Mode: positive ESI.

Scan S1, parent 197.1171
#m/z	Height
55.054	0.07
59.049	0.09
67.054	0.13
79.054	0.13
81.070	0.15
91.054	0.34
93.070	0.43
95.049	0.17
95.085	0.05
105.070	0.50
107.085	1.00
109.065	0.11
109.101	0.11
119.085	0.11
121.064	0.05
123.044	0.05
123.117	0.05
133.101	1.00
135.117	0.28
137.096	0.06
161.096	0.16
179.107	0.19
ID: Likely formula C11H16O3 ([M+H]+, ion C11H17O3+). Confidence 0.95. Retention time: 5.3 min.
Structure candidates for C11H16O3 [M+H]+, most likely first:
  Loliolide, CC1(C)CC(O)CC2(C)OC(=O)C=C12: 28%
  9-ethyl-8-hydroxy-4-oxatricyclo[5.2.1.02,6]decan-3-one, CCC1C(O)C2CC1C1C(=O)OCC21: 9%
  8-hydroxy-5,5-dimethyl-4-oxatricyclo[5.2.1.02,6]decan-3-one, CC1(C)OC(=O)C2C3CC(O)C(C3)C21: 7%
  8-ethyl-9-hydroxy-4-oxatricyclo[5.2.1.02,6]decan-3-one, CCC1C(O)C2CC1C1COC(=O)C21: 6%
  something else: 50%
Annotated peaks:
  55.054 = C4H7+
  59.049 = C3H7O+
  67.054 = C5H7+
  79.054 = C6H7+
  81.070 = C6H9+
  91.054 = C7H7+
  93.070 = C7H9+
  95.049 = C6H7O+
  95.085 = C7H11+
  105.070 = C8H9+
  107.085 = C8H11+
  109.065 = C7H9O+
  109.101 = C8H13+
  119.085 = C9H11+
  121.064 = C8H9O+
  123.044 = C7H7O2+
  123.117 = C9H15+
  133.101 = C10H13+
  135.117 = C10H15+
  137.096 = C9H13O+
  161.096 = C11H13O+
  179.107 = C11H15O2+

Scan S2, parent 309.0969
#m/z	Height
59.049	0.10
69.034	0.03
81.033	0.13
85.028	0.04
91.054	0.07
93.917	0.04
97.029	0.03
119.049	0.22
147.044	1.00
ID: Ion formula C15H17O7+; adduct and structure open. Confidence 1.00. Retention time: 5.3 min.
Annotated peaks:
  59.049 = C3H7O+
  81.033 = C5H5O+
  85.028 = C4H5O2+
  91.054 = C7H7+
  119.049 = C8H7O+
  147.044 = C9H7O2+

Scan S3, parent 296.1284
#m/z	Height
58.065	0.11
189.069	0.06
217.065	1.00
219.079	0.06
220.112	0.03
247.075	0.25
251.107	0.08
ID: Formula only (level 4): C18H17NO3, [M+H]+. Retention time: 5.4 min.
Annotated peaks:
  58.065 = C3H8N+
  189.069 = C15H9+
  217.065 = C16H9O+
  219.079 = C16H11O+
  247.075 = C17H11O2+
  251.107 = C17H15O2+

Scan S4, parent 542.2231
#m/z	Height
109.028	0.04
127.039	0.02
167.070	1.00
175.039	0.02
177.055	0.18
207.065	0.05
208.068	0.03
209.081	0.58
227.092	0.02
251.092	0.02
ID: Likely formula C25H32O12 ([M+NH4]+, ion C25H36NO12+). Confidence 0.98. Retention time: 5.4 min.
Annotated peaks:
  167.070 = C9H11O3+
  177.055 = C10H9O3+
  207.065 = C11H11O4+
  209.081 = C11H13O4+

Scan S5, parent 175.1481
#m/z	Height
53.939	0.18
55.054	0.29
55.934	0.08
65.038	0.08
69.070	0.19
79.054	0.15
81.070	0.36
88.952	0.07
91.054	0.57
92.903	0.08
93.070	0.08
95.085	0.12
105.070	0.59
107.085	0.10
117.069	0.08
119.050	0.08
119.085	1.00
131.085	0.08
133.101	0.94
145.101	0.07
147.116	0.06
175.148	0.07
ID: Ion formula C13H19+; adduct and structure open. May be an in-source fragment. Confidence 1.00. Retention time: 5.4 min.
Annotated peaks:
  55.054 = C4H7+
  65.038 = C5H5+
  69.070 = C5H9+
  79.054 = C6H7+
  81.070 = C6H9+
  91.054 = C7H7+
  93.070 = C7H9+
  95.085 = C7H11+
  105.070 = C8H9+
  107.085 = C8H11+
  117.069 = C9H9+
  119.085 = C9H11+
  131.085 = C10H11+
  133.101 = C10H13+
  145.101 = C11H13+
  147.116 = C11H15+
  175.148 = precursor

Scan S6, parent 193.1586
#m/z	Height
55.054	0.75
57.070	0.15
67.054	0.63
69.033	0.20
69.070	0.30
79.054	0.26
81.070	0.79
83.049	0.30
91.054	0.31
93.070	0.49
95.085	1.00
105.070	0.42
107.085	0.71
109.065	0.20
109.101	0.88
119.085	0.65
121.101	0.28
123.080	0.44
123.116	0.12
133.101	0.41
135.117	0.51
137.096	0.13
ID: Level 3: related to the [M+H]+ ion of b-Caryophyllene oxide, C=C1CCC2OC2(C)CCC2C1CC2(C)C, with -C2H4 (-28.0313 Da). Likely C13H20O, observed as [M+H]+. Retention time: 5.5 min.
Annotated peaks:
  55.054 = C4H7+
  57.070 = C4H9+
  67.054 = C5H7+
  69.033 = C4H5O+
  69.070 = C5H9+
  79.054 = C6H7+
  81.070 = C6H9+
  83.049 = C5H7O+
  91.054 = C7H7+
  93.070 = C7H9+
  95.085 = C7H11+
  105.070 = C8H9+
  107.085 = C8H11+
  109.065 = C7H9O+
  109.101 = C8H13+
  119.085 = C9H11+
  121.101 = C9H13+
  123.080 = C8H11O+
  123.116 = C9H15+
  133.101 = C10H13+
  135.117 = C10H15+
  137.096 = C9H13O+

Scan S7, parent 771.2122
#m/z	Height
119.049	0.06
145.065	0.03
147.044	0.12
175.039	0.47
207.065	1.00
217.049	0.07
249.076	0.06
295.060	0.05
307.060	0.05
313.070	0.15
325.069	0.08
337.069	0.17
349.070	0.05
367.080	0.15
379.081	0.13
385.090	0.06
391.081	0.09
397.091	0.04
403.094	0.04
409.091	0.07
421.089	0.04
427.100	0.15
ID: Ion formula C37H39O18+; adduct and structure open. Class: Flavonoids. Confidence 1.00. Retention time: 5.5 min.
Annotated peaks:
  119.049 = C8H7O+
  147.044 = C9H7O2+
  175.039 = C10H7O3+
  207.065 = C11H11O4+
  217.049 = C12H9O4+
  249.076 = C13H13O5+
  295.060 = C17H11O5+
  307.060 = C18H11O5+
  313.070 = C17H13O6+
  325.069 = C18H13O6+
  337.069 = C19H13O6+
  349.070 = C20H13O6+
  367.080 = C20H15O7+
  379.081 = C21H15O7+
  385.090 = C20H17O8+
  391.081 = C22H15O7+
  397.091 = C21H17O8+
  409.091 = C22H17O8+
  427.100 = C22H19O9+

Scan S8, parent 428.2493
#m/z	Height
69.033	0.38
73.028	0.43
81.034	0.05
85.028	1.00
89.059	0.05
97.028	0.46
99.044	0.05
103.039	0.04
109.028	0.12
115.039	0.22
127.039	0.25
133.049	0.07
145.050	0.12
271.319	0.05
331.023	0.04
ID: Likely formula C18H34O10 ([M+NH4]+, ion C18H38NO10+). Class: Fatty Acyls. Confidence 0.97. Retention time: 5.6 min.
Structure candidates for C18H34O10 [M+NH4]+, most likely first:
  CCCCCCCOC1OC(COC2OCC(O)C(O)C2O)C(O)C(O)C1O (in silico): 20%
  something else: 80%
Annotated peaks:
  69.033 = C4H5O+
  73.028 = C3H5O2+
  81.034 = C5H5O+
  85.028 = C4H5O2+
  89.059 = C4H9O2+
  97.028 = C5H5O2+
  99.044 = C5H7O2+
  103.039 = C4H7O3+
  109.028 = C6H5O2+
  115.039 = C5H7O3+
  127.039 = C6H7O3+
  133.049 = C5H9O4+
  145.050 = C6H9O4+

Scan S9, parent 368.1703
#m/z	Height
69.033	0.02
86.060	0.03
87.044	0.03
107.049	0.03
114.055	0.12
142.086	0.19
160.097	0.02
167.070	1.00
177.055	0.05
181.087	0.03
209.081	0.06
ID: Ion formula C18H26NO7+; adduct and structure open. Confidence 0.99. Retention time: 5.6 min.
Annotated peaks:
  114.055 = C5H8NO2+
  142.086 = C7H12NO2+
  167.070 = C9H11O3+
  177.055 = C10H9O3+
  209.081 = C11H13O4+

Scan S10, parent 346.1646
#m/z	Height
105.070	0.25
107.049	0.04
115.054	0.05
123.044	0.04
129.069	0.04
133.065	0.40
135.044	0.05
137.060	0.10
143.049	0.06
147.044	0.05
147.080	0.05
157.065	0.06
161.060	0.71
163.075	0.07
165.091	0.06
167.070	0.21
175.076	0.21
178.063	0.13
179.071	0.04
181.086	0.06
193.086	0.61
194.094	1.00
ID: Ion formula C19H24NO5+; adduct and structure open. Confidence 0.98. Retention time: 5.6 min.
Annotated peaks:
  105.070 = C8H9+
  115.054 = C9H7+
  129.069 = C10H9+
  133.065 = C9H9O+
  135.044 = C8H7O2+
  137.060 = C8H9O2+
  143.049 = C10H7O+
  147.044 = C9H7O2+
  147.080 = C10H11O+
  157.065 = C11H9O+
  161.060 = C10H9O2+
  163.075 = C10H11O2+
  165.091 = C10H13O2+
  167.070 = C9H11O3+
  175.076 = C11H11O2+
  178.063 = C10H10O3+•
  181.086 = C10H13O3+
  193.086 = C11H13O3+
  194.094 = C11H14O3+•

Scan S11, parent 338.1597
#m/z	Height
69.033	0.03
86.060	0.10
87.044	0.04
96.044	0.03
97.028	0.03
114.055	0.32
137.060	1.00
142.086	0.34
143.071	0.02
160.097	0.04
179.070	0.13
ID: Ion formula C17H24NO6+; adduct and structure open. Confidence 0.99. Retention time: 5.7 min.
Annotated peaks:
  86.060 = C4H8NO+
  114.055 = C5H8NO2+
  137.060 = C8H9O2+
  142.086 = C7H12NO2+
  160.097 = C7H14NO3+
  179.070 = C10H11O3+

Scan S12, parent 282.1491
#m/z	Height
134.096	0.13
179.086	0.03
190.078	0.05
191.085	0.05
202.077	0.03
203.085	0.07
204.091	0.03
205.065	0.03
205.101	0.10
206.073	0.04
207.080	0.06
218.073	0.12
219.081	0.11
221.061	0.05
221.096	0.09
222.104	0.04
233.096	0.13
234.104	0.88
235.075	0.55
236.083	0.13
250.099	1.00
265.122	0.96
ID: Likely formula C18H19NO2 ([M+H]+, ion C18H20NO2+). Class: Aporphines. Confidence 0.98. Retention time: 6.0 min.
Structure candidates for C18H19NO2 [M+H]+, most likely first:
  N-Nornuciferine hydrochloride(4846-19-9 free base), COc1cc2c3c(c1OC)-c1ccccc1CC3NCC2: 30%
  something else: 70%
Annotated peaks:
  134.096 = C9H12N+
  191.085 = C15H11+
  203.085 = C16H11+
  205.101 = C16H13+
  207.080 = C15H11O+
  218.073 = C16H10O+•
  219.081 = C16H11O+
  221.096 = C16H13O+
  233.096 = C17H13O+
  234.104 = C17H14O+•
  236.083 = C16H12O2+•
  250.099 = C17H14O2+•
  265.122 = C18H17O2+

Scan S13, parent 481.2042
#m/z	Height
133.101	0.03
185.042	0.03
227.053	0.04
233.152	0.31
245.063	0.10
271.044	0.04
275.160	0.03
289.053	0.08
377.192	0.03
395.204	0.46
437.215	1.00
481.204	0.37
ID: Likely formula C22H34O10 ([M+Na]+, ion C22H34NaO10+). Confidence 0.96. Retention time: 6.0 min.
Structure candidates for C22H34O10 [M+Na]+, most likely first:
  CC1=CC(=O)CC(C)(C)C1CCC(C)OC1OC(COC(=O)CC(=O)O)C(O)C(O)C1O: 35%
  something else: 65%
Annotated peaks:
  233.152 = C13H22NaO2+
  245.063 = C8H14NaO7+
  271.044 = C11H11O8+
  289.053 = C9H14NaO9+
  395.204 = C19H32NaO7+
  437.215 = C21H34NaO8+
  481.204 = precursor

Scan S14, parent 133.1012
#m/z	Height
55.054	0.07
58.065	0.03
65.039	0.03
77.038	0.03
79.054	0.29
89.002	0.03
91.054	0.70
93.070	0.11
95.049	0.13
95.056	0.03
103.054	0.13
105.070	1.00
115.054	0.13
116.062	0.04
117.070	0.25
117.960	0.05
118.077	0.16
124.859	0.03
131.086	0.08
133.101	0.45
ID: Ion formula C10H13+; adduct and structure open. Class: Benzene and substituted derivatives. Confidence 1.00. Retention time: 6.0 min.
Annotated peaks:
  55.054 = C4H7+
  79.054 = C6H7+
  91.054 = C7H7+
  93.070 = C7H9+
  103.054 = C8H7+
  105.070 = C8H9+
  117.070 = C9H9+
  118.077 = C9H10+•
  133.101 = precursor

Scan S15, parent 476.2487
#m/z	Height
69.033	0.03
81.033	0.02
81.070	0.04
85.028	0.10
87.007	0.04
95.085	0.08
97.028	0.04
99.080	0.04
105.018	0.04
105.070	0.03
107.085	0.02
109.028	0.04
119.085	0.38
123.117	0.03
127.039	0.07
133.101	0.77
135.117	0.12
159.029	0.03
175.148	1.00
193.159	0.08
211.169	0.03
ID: Likely formula C22H34O10 ([M+NH4]+, ion C22H38NO10+). Confidence 0.98. Retention time: 6.0 min.
Annotated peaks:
  85.028 = C4H5O2+
  95.085 = C7H11+
  97.028 = C5H5O2+
  99.080 = C6H11O+
  105.018 = C3H5O4+
  109.028 = C6H5O2+
  119.085 = C9H11+
  127.039 = C6H7O3+
  133.101 = C10H13+
  135.117 = C10H15+
  175.148 = C13H19+
  193.159 = C13H21O+

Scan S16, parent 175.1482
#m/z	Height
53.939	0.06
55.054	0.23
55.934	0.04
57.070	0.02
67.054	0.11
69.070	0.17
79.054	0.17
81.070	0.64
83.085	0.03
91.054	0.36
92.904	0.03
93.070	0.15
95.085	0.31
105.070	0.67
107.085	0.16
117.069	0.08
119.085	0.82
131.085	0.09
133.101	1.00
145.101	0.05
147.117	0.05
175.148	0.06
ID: Ion formula C13H19+; adduct and structure open. Confidence 1.00. Retention time: 6.0 min.
Annotated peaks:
  55.054 = C4H7+
  67.054 = C5H7+
  69.070 = C5H9+
  79.054 = C6H7+
  81.070 = C6H9+
  91.054 = C7H7+
  93.070 = C7H9+
  95.085 = C7H11+
  105.070 = C8H9+
  107.085 = C8H11+
  117.069 = C9H9+
  119.085 = C9H11+
  131.085 = C10H11+
  133.101 = C10H13+
  145.101 = C11H13+
  147.117 = C11H15+
  175.148 = precursor

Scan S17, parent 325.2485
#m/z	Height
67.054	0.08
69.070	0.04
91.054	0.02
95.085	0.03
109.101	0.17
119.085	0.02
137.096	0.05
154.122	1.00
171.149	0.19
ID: Likely formula C18H32N2O3 ([M+H]+, ion C18H33N2O3+). Confidence 0.86. Retention time: 6.0 min.
Annotated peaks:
  67.054 = C5H7+
  69.070 = C5H9+
  109.101 = C8H13+
  137.096 = C9H13O+
  154.122 = C9H16NO+
  171.149 = C9H19N2O+

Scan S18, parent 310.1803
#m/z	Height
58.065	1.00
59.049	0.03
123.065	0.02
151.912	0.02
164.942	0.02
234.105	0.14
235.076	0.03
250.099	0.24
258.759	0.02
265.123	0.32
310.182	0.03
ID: Ion formula C20H24NO2+; adduct and structure open. Class: 6,6a-secoaporphines. Confidence 1.00. Retention time: 6.1 min.
Annotated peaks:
  58.065 = C3H8N+
  250.099 = C17H14O2+•
  265.123 = C18H17O2+
  310.182 = precursor

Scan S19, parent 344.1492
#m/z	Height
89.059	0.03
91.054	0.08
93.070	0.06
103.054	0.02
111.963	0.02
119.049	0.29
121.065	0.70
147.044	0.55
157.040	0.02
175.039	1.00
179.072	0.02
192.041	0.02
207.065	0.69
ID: [M+H]+ of N-trans-Sinapoyltyramine (C19H21NO5); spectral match. c1(OC)cc(C=CC(=O)NCCc2ccc(O)cc2)cc(OC)c1O. Class: Cinnamic acids and derivatives. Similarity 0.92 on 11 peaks. Retention time: 6.1 min.
Annotated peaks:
  91.054 = C7H7+ benzyl/tropylium
  93.070 = C7H9+
  103.054 = C8H7+
  119.049 = C8H7O+
  121.065 = C8H9O+ (*CCc1ccc(O)cc1)
  147.044 = C9H7O2+ coumaroyl acylium
  175.039 = C10H7O3+
  207.065 = C11H11O4+ (*C(=O)C=Cc1cc(OC)c(O)c(OC)c1)

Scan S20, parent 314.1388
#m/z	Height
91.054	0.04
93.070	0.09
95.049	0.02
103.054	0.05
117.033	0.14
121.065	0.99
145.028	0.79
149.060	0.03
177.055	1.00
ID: feruloyltyramine, C18H19NO4, [M+H]+, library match (level 2). SMILES COc1cc(C=CC(=O)NCCc2ccc(O)cc2)ccc1O. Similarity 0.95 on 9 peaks. Retention time: 6.1 min.
Annotated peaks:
  91.054 = C7H7+ benzyl/tropylium
  93.070 = C7H9+
  95.049 = C6H7O+ (*c1ccc(O)cc1)
  103.054 = C8H7+
  117.033 = C8H5O+
  121.065 = C8H9O+ (*CCc1ccc(O)cc1)
  145.028 = C9H5O2+
  149.060 = C9H9O2+ (*C=Cc1ccc(O)c(OC)c1)
  177.055 = C10H9O3+ feruloyl acylium

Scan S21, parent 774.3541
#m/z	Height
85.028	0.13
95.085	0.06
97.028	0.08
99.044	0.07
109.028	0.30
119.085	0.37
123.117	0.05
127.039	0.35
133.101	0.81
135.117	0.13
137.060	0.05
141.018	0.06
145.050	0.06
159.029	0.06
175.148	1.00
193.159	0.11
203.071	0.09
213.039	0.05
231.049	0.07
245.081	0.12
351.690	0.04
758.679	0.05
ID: Likely formula C36H52O17 ([M+NH4]+, ion C36H56NO17+). Confidence 0.91. Retention time: 6.2 min.
Annotated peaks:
  85.028 = C4H5O2+
  95.085 = C7H11+
  97.028 = C5H5O2+
  99.044 = C5H7O2+
  109.028 = C6H5O2+
  119.085 = C9H11+
  123.117 = C9H15+
  127.039 = C6H7O3+
  133.101 = C10H13+
  135.117 = C10H15+
  137.060 = C8H9O2+
  141.018 = C6H5O4+
  145.050 = C6H9O4+
  159.029 = C6H7O5+
  175.148 = C13H19+
  193.159 = C13H21O+
  203.071 = C12H11O3+
  213.039 = C9H9O6+
  231.049 = C9H11O7+
  245.081 = C14H13O4+

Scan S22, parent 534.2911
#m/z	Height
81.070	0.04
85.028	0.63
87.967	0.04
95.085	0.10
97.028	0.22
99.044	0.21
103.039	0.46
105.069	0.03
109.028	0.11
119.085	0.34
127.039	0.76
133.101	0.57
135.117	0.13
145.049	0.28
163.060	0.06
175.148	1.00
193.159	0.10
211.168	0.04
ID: Likely formula C25H40O11 ([M+NH4]+, ion C25H44NO11+). Confidence 0.98. Retention time: 6.2 min.
Annotated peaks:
  81.070 = C6H9+
  85.028 = C4H5O2+
  95.085 = C7H11+
  97.028 = C5H5O2+
  99.044 = C5H7O2+
  103.039 = C4H7O3+
  109.028 = C6H5O2+
  119.085 = C9H11+
  127.039 = C6H7O3+
  133.101 = C10H13+
  135.117 = C10H15+
  145.049 = C6H9O4+
  163.060 = C6H11O5+
  175.148 = C13H19+
  193.159 = C13H21O+
  211.168 = C13H23O2+

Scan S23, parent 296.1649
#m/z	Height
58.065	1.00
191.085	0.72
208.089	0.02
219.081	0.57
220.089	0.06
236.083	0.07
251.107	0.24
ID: Level 3: related to the [M]+ ion of Magnoflorine, COc1ccc2c(c1O)-c1c(O)c(OC)cc3c1C(C2)[N+](C)(C)CC3, with -CH2O2 (-46.0055 Da). That gives C19H22NO2+. The formula is firmer than the structure. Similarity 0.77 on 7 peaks. Retention time: 6.3 min.
Annotated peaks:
  58.065 = C3H8N+
  191.085 = C15H11+
  219.081 = C16H11O+
  251.107 = C17H15O2+

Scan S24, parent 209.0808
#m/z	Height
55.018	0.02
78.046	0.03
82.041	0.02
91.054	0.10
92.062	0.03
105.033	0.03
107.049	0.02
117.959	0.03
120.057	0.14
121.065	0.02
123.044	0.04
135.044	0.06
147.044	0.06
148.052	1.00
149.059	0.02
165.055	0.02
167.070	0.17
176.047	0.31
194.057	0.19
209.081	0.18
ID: Likely formula C11H12O4 ([M+H]+, ion C11H13O4+). Class: Indanes. Confidence 0.98. Retention time: 6.4 min.
Structure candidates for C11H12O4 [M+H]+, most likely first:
  COc1cc2c(c(O)c1OC)C(=O)CC2 (in silico): 9%
  COc1cc2c(c(OC)c1O)C(=O)CC2 (in silico): 4%
  something else: 87%
Annotated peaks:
  91.054 = C7H7+
  120.057 = C8H8O+•
  135.044 = C8H7O2+
  147.044 = C9H7O2+
  148.052 = C9H8O2+•
  167.070 = C9H11O3+
  176.047 = C10H8O3+•
  194.057 = C10H10O4+•
  209.081 = precursor

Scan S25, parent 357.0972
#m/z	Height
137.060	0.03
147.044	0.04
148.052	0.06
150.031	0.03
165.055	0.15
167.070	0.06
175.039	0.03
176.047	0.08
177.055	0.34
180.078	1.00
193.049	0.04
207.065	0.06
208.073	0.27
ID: Ion formula probably C19H17O7+. Confidence 0.59. Retention time: 6.4 min.
Annotated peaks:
  165.055 = C9H9O3+
  167.070 = C9H11O3+
  177.055 = C10H9O3+
  180.078 = C10H12O3+•
  207.065 = C11H11O4+
  208.073 = C11H12O4+•

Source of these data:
Sample origin: Piper
Mass spectrometer: Orbitrap ID-X
Preparation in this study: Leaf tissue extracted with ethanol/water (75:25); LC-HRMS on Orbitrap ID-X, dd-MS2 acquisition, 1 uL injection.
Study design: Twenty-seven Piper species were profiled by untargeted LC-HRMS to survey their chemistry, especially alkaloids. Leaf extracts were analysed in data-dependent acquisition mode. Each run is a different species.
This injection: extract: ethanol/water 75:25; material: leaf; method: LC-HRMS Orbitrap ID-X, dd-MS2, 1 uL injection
Project: Piper Plants LC-HRMS Screening
